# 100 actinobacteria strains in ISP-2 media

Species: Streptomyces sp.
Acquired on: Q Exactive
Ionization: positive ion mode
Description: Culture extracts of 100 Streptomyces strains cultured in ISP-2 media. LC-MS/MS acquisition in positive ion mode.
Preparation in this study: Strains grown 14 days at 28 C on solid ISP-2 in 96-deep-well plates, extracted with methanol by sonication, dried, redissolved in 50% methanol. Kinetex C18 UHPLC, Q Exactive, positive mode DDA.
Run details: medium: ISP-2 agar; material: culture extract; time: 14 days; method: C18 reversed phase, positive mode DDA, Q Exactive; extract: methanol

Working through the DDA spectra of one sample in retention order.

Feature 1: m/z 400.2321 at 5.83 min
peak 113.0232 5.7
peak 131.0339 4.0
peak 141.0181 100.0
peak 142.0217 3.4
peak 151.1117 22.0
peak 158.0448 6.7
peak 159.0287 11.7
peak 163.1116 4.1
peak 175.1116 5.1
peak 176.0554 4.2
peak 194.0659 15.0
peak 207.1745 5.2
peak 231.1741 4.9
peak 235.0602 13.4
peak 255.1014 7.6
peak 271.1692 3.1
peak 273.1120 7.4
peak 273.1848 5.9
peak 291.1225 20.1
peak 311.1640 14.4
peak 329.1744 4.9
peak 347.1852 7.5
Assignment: Likely formula C20H30O7 ([M+NH4]+, ion C20H34NO7+). Class: Organooxygen compounds.
Peak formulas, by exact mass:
- 113.0232 C5H5O3+
- 141.0181 C6H5O4+
- 151.1117 C10H15O+
- 158.0448 C6H8NO4+
- 159.0287 C6H7O5+
- 163.1116 C11H15O+
- 175.1116 C12H15O+
- 176.0554 C6H10NO5+
- 194.0659 C6H12NO6+
- 207.1745 C14H23O+
- 231.1741 C16H23O+
- 273.1848 C18H25O2+
- 311.1640 C20H23O3+
- 329.1744 C20H25O4+
- 347.1852 C20H27O5+

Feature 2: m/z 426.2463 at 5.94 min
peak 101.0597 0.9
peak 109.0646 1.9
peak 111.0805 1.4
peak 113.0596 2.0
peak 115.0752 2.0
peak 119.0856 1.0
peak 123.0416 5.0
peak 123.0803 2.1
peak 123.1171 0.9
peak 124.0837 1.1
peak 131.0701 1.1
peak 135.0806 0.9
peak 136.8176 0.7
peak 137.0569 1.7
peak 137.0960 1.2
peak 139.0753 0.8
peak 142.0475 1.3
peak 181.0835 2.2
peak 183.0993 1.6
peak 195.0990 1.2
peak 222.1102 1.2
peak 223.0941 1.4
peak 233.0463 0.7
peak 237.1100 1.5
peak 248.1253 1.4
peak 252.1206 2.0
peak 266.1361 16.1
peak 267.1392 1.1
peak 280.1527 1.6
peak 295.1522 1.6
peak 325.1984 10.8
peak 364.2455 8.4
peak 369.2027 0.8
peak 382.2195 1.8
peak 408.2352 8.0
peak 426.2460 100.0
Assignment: Composition C20H37NNaO7+; not identified further.
Peak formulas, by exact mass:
- 101.0597 C5H9O2+
- 109.0646 C7H9O+
- 111.0805 C7H11O+
- 113.0596 C6H9O2+
- 115.0752 C6H11O2+
- 119.0856 C9H11+
- 123.0416 C5H8NaO2+
- 123.0803 C8H11O+
- 123.1171 C9H15+
- 131.0701 C6H11O3+
- 135.0806 C9H11O+
- 137.0569 C6H10NaO2+
- 137.0960 C9H13O+
- 139.0753 C8H11O2+
- 142.0475 C4H9NNaO3+
- 181.0835 C8H14NaO3+
- 183.0993 C8H16NaO3+
- 195.0990 C9H16NaO3+
- 222.1102 C10H17NNaO3+
- 223.0941 C10H16NaO4+
- 237.1100 C11H18NaO4+
- 248.1253 C12H19NNaO3+
- 252.1206 C11H19NNaO4+
- 266.1361 C12H21NNaO4+
- 280.1527 C13H23NNaO4+
- 295.1522 C14H24NaO5+
- 325.1984 C16H30NaO5+
- 364.2455 C19H35NNaO4+
- 382.2195 C18H33NNaO6+
- 408.2352 C20H35NNaO6+
- 426.2460 precursor

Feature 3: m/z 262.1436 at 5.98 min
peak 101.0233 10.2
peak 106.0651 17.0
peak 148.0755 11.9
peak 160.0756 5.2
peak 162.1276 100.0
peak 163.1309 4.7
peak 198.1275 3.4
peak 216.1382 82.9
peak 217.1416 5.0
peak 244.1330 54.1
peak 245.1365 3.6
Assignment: Likely formula C15H19NO3 ([M+H]+, ion C15H20NO3+). Class: Benzene and substituted derivatives.
Chance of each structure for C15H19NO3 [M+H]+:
- 4-(4-cyclopentylanilino)-4-oxobutanoic acid, O=C(O)CCC(=O)Nc1ccc(C2CCCC2)cc1 (0.30)
- none of these (0.70)
Peak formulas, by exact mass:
- 101.0233 C4H5O3+
- 106.0651 C7H8N+
- 148.0755 C9H10NO+
- 160.0756 C10H10NO+
- 162.1276 C11H16N+
- 216.1382 C14H18NO+
- 244.1330 C15H18NO2+

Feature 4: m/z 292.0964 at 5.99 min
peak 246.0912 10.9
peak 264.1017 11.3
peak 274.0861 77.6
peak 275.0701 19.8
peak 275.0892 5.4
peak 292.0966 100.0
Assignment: Likely formula C18H13NO3 ([M+H]+, ion C18H14NO3+).
Peak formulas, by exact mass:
- 246.0912 C17H12NO+
- 264.1017 C17H14NO2+
- 274.0861 C18H12NO2+
- 275.0701 C18H11O3+
- 292.0966 precursor

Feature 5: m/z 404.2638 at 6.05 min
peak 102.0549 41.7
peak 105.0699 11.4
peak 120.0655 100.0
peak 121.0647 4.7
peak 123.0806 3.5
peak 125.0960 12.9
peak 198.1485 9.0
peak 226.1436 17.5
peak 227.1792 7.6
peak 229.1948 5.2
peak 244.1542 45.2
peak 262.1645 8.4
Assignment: Likely formula C20H37NO7 ([M+H]+, ion C20H38NO7+).
Peak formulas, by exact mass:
- 102.0549 C4H8NO2+
- 105.0699 C8H9+
- 120.0655 C4H10NO3+
- 121.0647 C8H9O+
- 125.0960 C8H13O+
- 198.1485 C11H20NO2+
- 226.1436 C12H20NO3+
- 227.1792 C17H23+
- 229.1948 C17H25+
- 244.1542 C12H22NO4+
- 262.1645 C12H24NO5+

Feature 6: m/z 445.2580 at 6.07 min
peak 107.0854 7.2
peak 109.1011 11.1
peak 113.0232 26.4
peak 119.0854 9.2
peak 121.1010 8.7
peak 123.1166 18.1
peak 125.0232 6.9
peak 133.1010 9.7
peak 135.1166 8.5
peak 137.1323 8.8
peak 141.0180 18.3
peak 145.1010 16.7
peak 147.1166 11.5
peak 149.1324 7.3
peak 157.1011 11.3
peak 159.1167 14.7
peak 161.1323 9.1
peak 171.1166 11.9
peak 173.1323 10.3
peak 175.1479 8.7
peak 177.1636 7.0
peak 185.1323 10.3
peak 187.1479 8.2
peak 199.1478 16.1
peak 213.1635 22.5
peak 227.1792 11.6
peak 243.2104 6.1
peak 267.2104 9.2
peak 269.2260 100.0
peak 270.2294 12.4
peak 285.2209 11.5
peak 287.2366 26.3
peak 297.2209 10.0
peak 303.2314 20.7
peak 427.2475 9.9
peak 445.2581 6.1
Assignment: Composition C26H37O6+; not identified further.
Peak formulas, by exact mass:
- 107.0854 C8H11+
- 109.1011 C8H13+
- 113.0232 C5H5O3+
- 119.0854 C9H11+
- 121.1010 C9H13+
- 123.1166 C9H15+
- 125.0232 C6H5O3+
- 133.1010 C10H13+
- 135.1166 C10H15+
- 137.1323 C10H17+
- 141.0180 C6H5O4+
- 145.1010 C11H13+
- 147.1166 C11H15+
- 149.1324 C11H17+
- 157.1011 C12H13+
- 159.1167 C12H15+
- 161.1323 C12H17+
- 171.1166 C13H15+
- 173.1323 C13H17+
- 175.1479 C13H19+
- 177.1636 C13H21+
- 185.1323 C14H17+
- 187.1479 C14H19+
- 199.1478 C15H19+
- 213.1635 C16H21+
- 227.1792 C17H23+
- 243.2104 C18H27+
- 267.2104 C20H27+
- 269.2260 C20H29+
- 285.2209 C20H29O+
- 287.2366 C20H31O+
- 297.2209 C21H29O+
- 303.2314 C20H31O2+
- 427.2475 C26H35O5+
- 445.2581 precursor

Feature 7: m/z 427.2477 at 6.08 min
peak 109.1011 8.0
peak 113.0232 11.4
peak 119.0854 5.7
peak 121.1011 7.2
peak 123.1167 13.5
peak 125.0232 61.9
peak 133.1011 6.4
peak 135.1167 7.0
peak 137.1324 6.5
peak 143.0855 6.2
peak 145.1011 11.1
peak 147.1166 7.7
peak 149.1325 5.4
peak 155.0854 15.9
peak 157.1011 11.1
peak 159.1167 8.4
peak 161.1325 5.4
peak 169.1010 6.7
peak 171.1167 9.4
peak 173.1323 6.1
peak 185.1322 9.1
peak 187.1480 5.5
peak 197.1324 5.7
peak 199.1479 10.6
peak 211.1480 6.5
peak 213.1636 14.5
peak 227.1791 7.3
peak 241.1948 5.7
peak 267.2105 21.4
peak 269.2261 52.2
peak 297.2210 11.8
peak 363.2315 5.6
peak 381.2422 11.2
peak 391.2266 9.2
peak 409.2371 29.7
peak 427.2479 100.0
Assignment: Composition C26H35O5+; not identified further.
Peak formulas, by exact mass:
- 109.1011 C8H13+
- 113.0232 C5H5O3+
- 119.0854 C9H11+
- 121.1011 C9H13+
- 123.1167 C9H15+
- 125.0232 C6H5O3+
- 133.1011 C10H13+
- 135.1167 C10H15+
- 137.1324 C10H17+
- 143.0855 C11H11+
- 145.1011 C11H13+
- 147.1166 C11H15+
- 149.1325 C11H17+
- 155.0854 C12H11+
- 157.1011 C12H13+
- 159.1167 C12H15+
- 161.1325 C12H17+
- 169.1010 C13H13+
- 171.1167 C13H15+
- 173.1323 C13H17+
- 185.1322 C14H17+
- 187.1480 C14H19+
- 197.1324 C15H17+
- 199.1479 C15H19+
- 211.1480 C16H19+
- 213.1636 C16H21+
- 227.1791 C17H23+
- 241.1948 C18H25+
- 267.2105 C20H27+
- 269.2261 C20H29+
- 297.2210 C21H29O+
- 363.2315 C25H31O2+
- 381.2422 C25H33O3+
- 391.2266 C26H31O3+
- 409.2371 C26H33O4+
- 427.2479 precursor

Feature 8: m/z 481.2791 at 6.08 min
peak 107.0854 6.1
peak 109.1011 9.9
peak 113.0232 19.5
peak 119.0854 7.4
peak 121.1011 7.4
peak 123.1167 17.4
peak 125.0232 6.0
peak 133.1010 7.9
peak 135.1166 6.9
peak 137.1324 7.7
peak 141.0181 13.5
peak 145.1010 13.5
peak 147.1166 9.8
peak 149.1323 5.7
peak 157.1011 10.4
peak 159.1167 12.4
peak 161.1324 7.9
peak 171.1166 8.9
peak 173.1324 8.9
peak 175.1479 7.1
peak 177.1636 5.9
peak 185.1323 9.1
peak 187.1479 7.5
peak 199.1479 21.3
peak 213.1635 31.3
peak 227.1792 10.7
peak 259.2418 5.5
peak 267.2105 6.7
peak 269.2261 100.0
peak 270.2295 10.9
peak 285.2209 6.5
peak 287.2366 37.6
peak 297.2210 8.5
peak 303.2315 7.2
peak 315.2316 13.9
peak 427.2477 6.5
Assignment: Best ion formula, uncertain: C26H41O8+.
Peak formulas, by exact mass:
- 107.0854 C8H11+
- 109.1011 C8H13+
- 113.0232 C5H5O3+
- 119.0854 C9H11+
- 121.1011 C9H13+
- 123.1167 C9H15+
- 125.0232 C6H5O3+
- 133.1010 C10H13+
- 135.1166 C10H15+
- 137.1324 C10H17+
- 141.0181 C6H5O4+
- 145.1010 C11H13+
- 147.1166 C11H15+
- 149.1323 C11H17+
- 157.1011 C12H13+
- 159.1167 C12H15+
- 161.1324 C12H17+
- 171.1166 C13H15+
- 173.1324 C13H17+
- 175.1479 C13H19+
- 177.1636 C13H21+
- 185.1323 C14H17+
- 187.1479 C14H19+
- 199.1479 C15H19+
- 213.1635 C16H21+
- 227.1792 C17H23+
- 259.2418 C19H31+
- 267.2105 C20H27+
- 269.2261 C20H29+
- 285.2209 C20H29O+
- 287.2366 C20H31O+
- 297.2210 C21H29O+
- 303.2315 C20H31O2+
- 315.2316 C21H31O2+
- 427.2477 C26H35O5+
